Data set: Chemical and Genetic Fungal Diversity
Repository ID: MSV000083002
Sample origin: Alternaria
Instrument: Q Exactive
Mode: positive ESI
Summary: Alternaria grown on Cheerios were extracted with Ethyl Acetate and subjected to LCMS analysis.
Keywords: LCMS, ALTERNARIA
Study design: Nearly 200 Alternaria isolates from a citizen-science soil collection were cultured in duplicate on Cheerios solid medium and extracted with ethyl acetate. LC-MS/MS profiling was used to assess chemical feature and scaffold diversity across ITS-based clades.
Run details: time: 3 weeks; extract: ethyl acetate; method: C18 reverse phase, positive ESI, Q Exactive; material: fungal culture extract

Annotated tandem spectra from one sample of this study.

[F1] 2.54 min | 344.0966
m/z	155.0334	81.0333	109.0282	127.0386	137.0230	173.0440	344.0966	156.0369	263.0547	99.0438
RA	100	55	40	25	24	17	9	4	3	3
annotation	C7H7O4+	C5H5O+	C6H5O2+	C6H7O3+	C7H5O3+	C7H9O5+	C14H18NO9+ (precursor)	-	-	-
Assignment: Composition C14H18NO9+; not identified further.

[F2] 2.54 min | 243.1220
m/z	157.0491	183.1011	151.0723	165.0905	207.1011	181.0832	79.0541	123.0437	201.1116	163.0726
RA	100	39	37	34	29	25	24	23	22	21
annotation	C7H9O4+ loss of C5H10O	C10H15O3+ loss of C2H4O2	-	C10H13O2+ loss of C2H6O3	C12H15O3+ loss of 2 H2O	-	C6H7+	C7H7O2+	C10H17O4+ loss of C2H2O	-
Assignment: Ion C12H19O5+, likely [M+H]+ of C12H18O5; structure open.

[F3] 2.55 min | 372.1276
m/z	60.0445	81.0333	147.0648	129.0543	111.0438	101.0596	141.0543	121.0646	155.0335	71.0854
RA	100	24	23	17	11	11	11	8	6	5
annotation	C2H6NO+	C5H5O+	C6H11O4+	C6H9O3+	C6H7O2+	C5H9O2+	C7H9O3+	C8H9O+	C7H7O4+	C5H11+
Assignment: Ion formula probably C16H22NO9+.

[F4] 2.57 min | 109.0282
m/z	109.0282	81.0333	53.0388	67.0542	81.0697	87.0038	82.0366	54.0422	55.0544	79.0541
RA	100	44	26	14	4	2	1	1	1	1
annotation	C6H5O2+ (precursor)	C5H5O+ loss of CO	C4H5+ loss of C2O2	-	-	-	-	-	-	-
Assignment: Composition C6H5O2+; not identified further.
Possible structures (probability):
- 1,4-benzoquinone, O=C1C=CC(=O)C=C1 as [M+H]+ (0.27)
- 5-Hydroxymethyl-2-furancarboxaldehyde, O=Cc1ccc(CO)o1 as [M+H-H2O]+ (0.10)
- 1,2-Benzoquinone, O=C1C=CC=CC1=O as [M+H]+ (0.06)
- not listed (0.57)

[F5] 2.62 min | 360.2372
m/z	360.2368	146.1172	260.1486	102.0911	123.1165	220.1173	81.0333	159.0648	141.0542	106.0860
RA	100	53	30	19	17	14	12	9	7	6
annotation	C18H34NO6+ (precursor)	C7H16NO2+	C12H22NO5+	C5H12NO+	C9H15+	C9H18NO5+	C5H5O+	C7H11O4+	C7H9O3+	C4H12NO2+
Assignment: Composition C18H34NO6+; not identified further.

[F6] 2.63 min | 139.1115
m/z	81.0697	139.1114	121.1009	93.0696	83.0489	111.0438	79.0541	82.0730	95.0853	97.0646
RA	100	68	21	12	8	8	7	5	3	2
annotation	C6H9+ loss of C3H6O	C9H15O+ (precursor)	-	C7H9+ loss of C2H6O	C5H7O+ loss of C4H8	-	C6H7+ loss of C3H8O	-	-	-
Assignment: Composition C9H15O+; not identified further.

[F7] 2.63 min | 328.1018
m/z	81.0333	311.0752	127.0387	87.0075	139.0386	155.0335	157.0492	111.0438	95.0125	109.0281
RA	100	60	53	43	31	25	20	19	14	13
annotation	C5H5O+	C14H15O8+ loss of NH3	C6H7O3+	C3H3O3+	C7H7O3+	C7H7O4+	C7H9O4+	C6H7O2+	C5H3O2+	C6H5O2+
Assignment: Ion C14H18NO8+, likely [M+NH4]+ of C14H14O8; structure open.

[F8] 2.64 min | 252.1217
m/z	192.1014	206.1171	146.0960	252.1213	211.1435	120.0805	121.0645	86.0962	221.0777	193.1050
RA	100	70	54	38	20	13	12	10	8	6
annotation	C11H14NO2+ loss of C2H4O2	C12H16NO2+ loss of CH2O2	C10H12N+	C13H18NO4+ (precursor)	-	C8H10N+	C8H9O+	C5H12N+	-	-
Assignment: Ion C13H18NO4+, likely [M+H]+ of C13H17NO4; structure open.

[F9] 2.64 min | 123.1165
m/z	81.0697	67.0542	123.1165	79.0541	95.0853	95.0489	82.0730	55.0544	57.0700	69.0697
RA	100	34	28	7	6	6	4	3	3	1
annotation	C6H9+ loss of C3H6	C5H7+ loss of C4H8	C9H15+ (precursor)	C6H7+ loss of C3H8	C7H11+ loss of C2H4	-	-	-	-	-
Assignment: Composition C9H15+; not identified further.

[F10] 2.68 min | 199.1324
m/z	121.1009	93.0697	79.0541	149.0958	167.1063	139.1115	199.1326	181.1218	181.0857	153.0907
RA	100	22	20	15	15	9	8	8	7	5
annotation	-	C7H9+	C6H7+	C10H13O+ loss of CH6O2	C10H15O2+ loss of CH4O	C9H15O+ loss of C2H4O2	C11H19O3+ (precursor)	C11H17O2+ loss of H2O	-	C9H13O2+ loss of C2H6O
Assignment: Ion C11H19O3+, likely [M+H]+ of C11H18O3; structure open.

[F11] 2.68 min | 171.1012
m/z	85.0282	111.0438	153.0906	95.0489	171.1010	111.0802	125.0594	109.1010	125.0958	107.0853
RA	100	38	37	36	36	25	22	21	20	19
annotation	C4H5O2+ loss of C5H10O	C6H7O2+ loss of C3H8O	C9H13O2+ loss of H2O	C6H7O+ loss of C3H8O2	C9H15O3+ (precursor)	C7H11O+ loss of C2H4O2	C7H9O2+ loss of C2H6O	C8H13+ loss of CH2O3	C8H13O+ loss of CH2O2	C8H11+ loss of CH2O2 + H2O
Assignment: Composition C9H15O3+; not identified further.

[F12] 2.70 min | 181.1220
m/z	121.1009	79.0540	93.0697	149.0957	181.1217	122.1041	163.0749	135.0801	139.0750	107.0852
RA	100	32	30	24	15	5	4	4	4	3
annotation	-	C6H7+	C7H9+ loss of C4H8O2	C10H13O+ loss of CH4O	C11H17O2+ (precursor)	-	-	C9H11O+ loss of C2H6O	C8H11O2+ loss of C3H6	-
Assignment: Composition C11H17O2+; not identified further.

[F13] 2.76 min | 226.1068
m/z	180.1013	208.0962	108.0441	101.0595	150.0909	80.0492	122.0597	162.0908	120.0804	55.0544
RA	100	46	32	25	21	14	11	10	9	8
annotation	C10H14NO2+ loss of CH2O2	C11H14NO3+ loss of H2O	C6H6NO+	C5H9O2+	C9H12NO+ loss of C2H4O3	C5H6N+	C7H8NO+	C10H12NO+ loss of CH2O2 + H2O	C8H10N+	C4H7+
Assignment: Ion C11H16NO4+, likely [M+H]+ of C11H15NO4; structure open.
Possible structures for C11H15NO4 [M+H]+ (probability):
- 5-[2-formyl-5-(hydroxymethyl)pyrrol-1-yl]pentanoic acid, O=Cc1ccc(CO)n1CCCCC(=O)O (in silico) (0.11)
- not listed (0.89)

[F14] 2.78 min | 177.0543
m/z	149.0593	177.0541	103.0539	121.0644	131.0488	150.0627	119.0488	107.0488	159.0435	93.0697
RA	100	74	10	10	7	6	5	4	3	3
annotation	C9H9O2+ loss of CO	C10H9O3+ (precursor)	C8H7+ loss of C2H2O3	C8H9O+ loss of C2O2	C9H7O+ loss of CH2O2	-	C8H7O+ loss of C2H2O2	-	-	-
Assignment: Composition C10H9O3+; not identified further. Likely class: Benzofurans.

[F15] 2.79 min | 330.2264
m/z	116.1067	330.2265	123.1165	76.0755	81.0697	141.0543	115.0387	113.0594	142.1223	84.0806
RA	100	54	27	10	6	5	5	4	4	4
annotation	C6H14NO+	C17H32NO5+ (precursor)	C9H15+	C3H10NO+	C6H9+	C7H9O3+	C5H7O3+	C6H9O2+	C8H16NO+	C5H10N+
Assignment: Ion C17H32NO5+, likely [M+H]+ of C17H31NO5; structure open.
Possible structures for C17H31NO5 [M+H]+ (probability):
- COCCN1C(C)(C)CC(OC(=O)CCCC(=O)O)CC1(C)C (in silico) (0.09)
- COCCN1C(C)(C)CC(OC(=O)CCC(=O)OC)CC1(C)C (in silico) (0.06)
- not listed (0.85)

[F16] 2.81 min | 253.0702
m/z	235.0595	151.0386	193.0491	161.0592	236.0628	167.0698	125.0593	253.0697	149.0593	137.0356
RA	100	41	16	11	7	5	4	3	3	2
annotation	C12H11O5+ loss of H2O	C8H7O3+	C10H9O4+ loss of C2H4O2	C10H9O2+ loss of C2H4O4	-	C9H11O3+ loss of C3H2O3	-	C12H13O6+ (precursor)	-	-
Assignment: Ion C12H13O6+, likely [M+H]+ of C12H12O6; structure open.
Possible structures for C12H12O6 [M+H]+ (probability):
- Cc1cc(O)cc2c1C(=O)CC(O)(CC(=O)O)O2 (in silico) (0.10)
- 5-(2,4-dihydroxy-6-methylphenyl)-3,5-dioxopentanoic acid, Cc1cc(O)cc(O)c1C(=O)CC(=O)CC(=O)O (0.06)
- CC1(O)CC(=O)c2c(CC(=O)O)cc(O)cc2O1 (in silico) (0.06)
- not listed (0.78)

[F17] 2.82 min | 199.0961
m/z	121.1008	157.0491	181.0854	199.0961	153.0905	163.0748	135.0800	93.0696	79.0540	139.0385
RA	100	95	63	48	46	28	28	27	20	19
annotation	-	C7H9O4+ loss of C3H6	C10H13O3+ loss of H2O	C10H15O4+ (precursor)	C9H13O2+ loss of CH2O2	C10H11O2+ loss of 2 H2O	C9H11O+ loss of CH2O2 + H2O	C7H9+	C6H7+	C7H7O3+ loss of C3H8O
Assignment: Composition C10H15O4+; not identified further.

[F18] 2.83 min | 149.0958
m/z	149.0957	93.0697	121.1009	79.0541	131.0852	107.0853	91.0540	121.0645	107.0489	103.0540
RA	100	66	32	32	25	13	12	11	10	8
annotation	C10H13O+ (precursor)	C7H9+ loss of C3H4O	-	C6H7+ loss of C4H6O	C10H11+ loss of H2O	C8H11+ loss of C2H2O	C7H7+ loss of C3H6O	C8H9O+ loss of C2H4	C7H7O+ loss of C3H6	C8H7+ loss of C2H6O
Assignment: Composition C10H13O+; not identified further.

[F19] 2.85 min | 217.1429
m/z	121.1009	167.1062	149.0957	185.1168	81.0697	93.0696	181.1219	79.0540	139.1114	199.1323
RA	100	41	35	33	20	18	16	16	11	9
annotation	-	C10H15O2+ loss of CH6O2	C10H13O+ loss of CH8O3	C10H17O3+ loss of CH4O	C6H9+	C7H9+	C11H17O2+ loss of 2 H2O	C6H7+	C9H15O+ loss of C2H6O3	C11H19O3+ loss of H2O
Assignment: Ion C11H21O4+, likely [M+H]+ of C11H20O4; structure open.

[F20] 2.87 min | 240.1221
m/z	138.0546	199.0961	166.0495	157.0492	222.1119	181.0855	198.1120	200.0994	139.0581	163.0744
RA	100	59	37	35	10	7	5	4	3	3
annotation	C7H8NO2+	C10H15O4+ loss of C2H3N	C8H8NO3+ loss of C4H10O	C7H9O4+ loss of C5H9N	C12H16NO3+ loss of H2O	C10H13O3+ loss of C2H5NO	C10H16NO3+ loss of C2H2O	-	-	-
Assignment: Composition C12H18NO4+; not identified further.

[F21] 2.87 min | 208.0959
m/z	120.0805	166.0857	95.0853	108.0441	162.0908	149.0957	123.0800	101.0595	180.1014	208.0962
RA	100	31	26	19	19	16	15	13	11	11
annotation	C8H10N+ loss of C3H4O3	C9H12NO2+ loss of C2H2O	C7H11+	C6H6NO+	C10H12NO+ loss of CH2O2	C10H13O+ loss of CHNO2	C8H11O+ loss of C3H3NO2	C5H9O2+	C10H14NO2+ loss of CO	C11H14NO3+ (precursor)
Assignment: Composition C11H14NO3+; not identified further.

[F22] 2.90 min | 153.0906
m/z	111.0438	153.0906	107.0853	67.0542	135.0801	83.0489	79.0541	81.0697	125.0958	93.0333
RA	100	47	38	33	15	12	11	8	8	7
annotation	C6H7O2+ loss of C3H6	C9H13O2+ (precursor)	C8H11+ loss of CH2O2	C5H7+ loss of C4H6O2	C9H11O+ loss of H2O	C5H7O+ loss of C4H6O	C6H7+ loss of C3H6O2	C6H9+ loss of C3H4O2	C8H13O+ loss of CO	C6H5O+ loss of C3H8O
Assignment: Composition C9H13O2+; not identified further. May be an in-source fragment.

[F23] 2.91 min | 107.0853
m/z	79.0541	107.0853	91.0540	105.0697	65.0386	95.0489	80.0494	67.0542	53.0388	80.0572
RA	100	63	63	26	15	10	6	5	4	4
annotation	C6H7+ loss of C2H4	C8H11+ (precursor)	C7H7+ loss of CH4	-	C5H5+ loss of C3H6	-	-	C5H7+ loss of C3H4	C4H5+ loss of C4H6	-
Assignment: Composition C8H11+; not identified further.

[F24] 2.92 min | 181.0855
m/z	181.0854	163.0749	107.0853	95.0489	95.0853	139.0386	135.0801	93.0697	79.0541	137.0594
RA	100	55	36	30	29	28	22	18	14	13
annotation	C10H13O3+ (precursor)	C10H11O2+ loss of H2O	C8H11+ loss of C2H2O3	C6H7O+ loss of C4H6O2	C7H11+ loss of C3H2O3	C7H7O3+ loss of C3H6	C9H11O+ loss of CH2O2	C7H9+ loss of C3H4O3	C6H7+	C8H9O2+ loss of C2H4O
Assignment: Ion C10H13O3+, likely [M+H]+ of C10H12O3; structure open.

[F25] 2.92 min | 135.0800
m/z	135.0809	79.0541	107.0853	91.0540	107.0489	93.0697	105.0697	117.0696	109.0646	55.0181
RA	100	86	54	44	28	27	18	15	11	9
annotation	C9H11O+ (precursor)	C6H7+ loss of C3H4O	C8H11+ loss of CO	C7H7+ loss of C2H4O	C7H7O+ loss of C2H4	C7H9+ loss of C2H2O	C8H9+ loss of CH2O	C9H9+ loss of H2O	C7H9O+ loss of C2H2	C3H3O+ loss of C6H8
Assignment: Composition C9H11O+; not identified further.

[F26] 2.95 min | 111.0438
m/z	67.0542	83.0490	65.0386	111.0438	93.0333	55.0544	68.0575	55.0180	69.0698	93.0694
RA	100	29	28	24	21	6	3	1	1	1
annotation	C5H7+ loss of CO2	C5H7O+ loss of CO	C5H5+ loss of CH2O2	C6H7O2+ (precursor)	C6H5O+ loss of H2O	C4H7+ loss of C2O2	-	-	-	-
Assignment: Composition C6H7O2+; not identified further. Co-elutes with F22, which gives this ion as a fragment: possibly formed in the source.

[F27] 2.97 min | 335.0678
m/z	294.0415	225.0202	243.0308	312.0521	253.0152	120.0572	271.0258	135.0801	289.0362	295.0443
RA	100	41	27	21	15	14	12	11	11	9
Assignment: No confident match or formula.

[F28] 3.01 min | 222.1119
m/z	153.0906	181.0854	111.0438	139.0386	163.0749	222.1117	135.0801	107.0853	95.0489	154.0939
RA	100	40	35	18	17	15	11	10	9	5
annotation	C9H13O2+ loss of C3H3NO	C10H13O3+ loss of C2H3N	C6H7O2+	C7H7O3+ loss of C5H9N	C10H11O2+ loss of C2H5NO	C12H16NO3+ (precursor)	C9H11O+ loss of C3H5NO2	C8H11+	C6H7O+	-
Assignment: Composition C12H16NO3+; not identified further.

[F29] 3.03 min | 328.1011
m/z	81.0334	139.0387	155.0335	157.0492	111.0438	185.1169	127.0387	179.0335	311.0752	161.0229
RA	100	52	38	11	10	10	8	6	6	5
annotation	C5H5O+	C7H7O3+	C7H7O4+	C7H9O4+	C6H7O2+	-	C6H7O3+	C9H7O4+	C14H15O8+ loss of NH3	C9H5O3+
Assignment: Ion C14H18NO8+, likely [M+NH4]+ of C14H14O8; structure open.

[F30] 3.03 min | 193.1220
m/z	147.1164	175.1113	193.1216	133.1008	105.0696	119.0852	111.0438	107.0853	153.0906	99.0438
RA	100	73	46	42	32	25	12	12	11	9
annotation	C11H15+ loss of CH2O2	C12H15O+ loss of H2O	C12H17O2+ (precursor)	C10H13+ loss of C2H4O2	C8H9+ loss of C4H8O2	C9H11+ loss of C3H6O2	C6H7O2+ loss of C6H10	C8H11+ loss of C4H6O2	C9H13O2+ loss of C3H4	C5H7O2+ loss of C7H10
Assignment: Composition C12H17O2+; not identified further.

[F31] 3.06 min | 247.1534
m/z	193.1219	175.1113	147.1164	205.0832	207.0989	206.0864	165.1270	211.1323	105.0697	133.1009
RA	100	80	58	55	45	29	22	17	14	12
annotation	C12H17O2+ loss of 3 H2O	C12H15O+ loss of H8O4	C11H15+	-	-	-	C11H17O+ loss of CH6O4	C12H19O3+ loss of 2 H2O	C8H9+	C10H13+
Assignment: Ion C12H23O5+, likely [M+H]+ of C12H22O5; structure open.
Possible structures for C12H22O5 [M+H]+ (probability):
- 6-hydroxydodecanedioic acid, O=C(O)CCCCCC(O)CCCCC(=O)O (0.12)
- 5-hydroxydodecanedioic acid, O=C(O)CCCCCCC(O)CCCC(=O)O (0.07)
- not listed (0.81)

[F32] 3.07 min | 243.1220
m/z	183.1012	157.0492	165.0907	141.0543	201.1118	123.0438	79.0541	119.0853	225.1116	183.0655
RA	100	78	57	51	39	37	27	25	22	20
annotation	C10H15O3+ loss of C2H4O2	C7H9O4+ loss of C5H10O	C10H13O2+ loss of C2H6O3	C7H9O3+	C10H17O4+ loss of C2H2O	C7H7O2+	C6H7+	C9H11+	C12H17O4+ loss of H2O	C9H11O4+ loss of C3H8O
Assignment: Ion C12H19O5+, likely [M+H]+ of C12H18O5; structure open.

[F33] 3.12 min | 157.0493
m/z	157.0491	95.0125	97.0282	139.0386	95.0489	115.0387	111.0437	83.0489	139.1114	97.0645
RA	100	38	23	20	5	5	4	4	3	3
annotation	C7H9O4+ (precursor)	C5H3O2+ loss of C2H6O2	C5H5O2+ loss of C2H4O2	C7H7O3+ loss of H2O	C6H7O+ loss of CH2O3	C5H7O3+ loss of C2H2O	C6H7O2+ loss of CH2O2	C5H7O+ loss of C2H2O3	-	-
Assignment: Composition C7H9O4+; not identified further.

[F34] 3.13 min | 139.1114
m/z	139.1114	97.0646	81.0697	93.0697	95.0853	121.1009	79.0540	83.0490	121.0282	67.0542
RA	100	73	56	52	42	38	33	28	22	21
annotation	C9H15O+ (precursor)	C6H9O+ loss of C3H6	C6H9+ loss of C3H6O	C7H9+ loss of C2H6O	C7H11+ loss of C2H4O	-	C6H7+ loss of C3H8O	C5H7O+ loss of C4H8	-	C5H7+ loss of C4H8O
Assignment: Composition C9H15O+; not identified further.

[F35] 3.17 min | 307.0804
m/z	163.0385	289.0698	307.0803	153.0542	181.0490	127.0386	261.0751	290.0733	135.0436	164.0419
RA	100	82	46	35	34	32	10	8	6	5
annotation	C9H7O3+	C15H13O6+ loss of H2O	C15H15O7+ (precursor)	C8H9O3+	C9H9O4+	C6H7O3+	C14H13O5+ loss of CH2O2	-	C8H7O2+	-
Assignment: Composition C15H15O7+; not identified further.

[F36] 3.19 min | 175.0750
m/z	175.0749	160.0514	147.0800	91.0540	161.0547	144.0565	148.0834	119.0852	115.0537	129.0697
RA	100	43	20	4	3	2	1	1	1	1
annotation	C11H11O2+ (precursor)	C10H8O2+•	C10H11O+ loss of CO	C7H7+ loss of C4H4O2	-	-	-	-	-	-
Assignment: Composition C11H11O2+; not identified further.

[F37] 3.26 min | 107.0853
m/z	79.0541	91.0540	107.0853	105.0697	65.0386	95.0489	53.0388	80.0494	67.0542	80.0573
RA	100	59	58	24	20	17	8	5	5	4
annotation	C6H7+ loss of C2H4	C7H7+ loss of CH4	C8H11+ (precursor)	-	C5H5+ loss of C3H6	-	C4H5+ loss of C4H6	-	C5H7+ loss of C3H4	-
Assignment: Composition C8H11+; not identified further.

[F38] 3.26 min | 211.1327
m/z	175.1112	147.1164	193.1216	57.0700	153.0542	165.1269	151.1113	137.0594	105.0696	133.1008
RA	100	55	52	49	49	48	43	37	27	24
annotation	C12H15O+ loss of 2 H2O	C11H15+ loss of CH2O2 + H2O	C12H17O2+ loss of H2O	C4H9+	C8H9O3+ loss of C4H10	C11H17O+ loss of CH2O2	C10H15O+ loss of C2H4O2	C8H9O2+ loss of C4H10O	C8H9+	C10H13+ loss of C2H6O3
Assignment: Ion C12H19O3+, likely [M+H]+ of C12H18O3; structure open.
Possible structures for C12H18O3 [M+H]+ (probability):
- Jasmonic acid, CCC=CCC1C(=O)CCC1CC(=O)O (0.08)
- not listed (0.92)
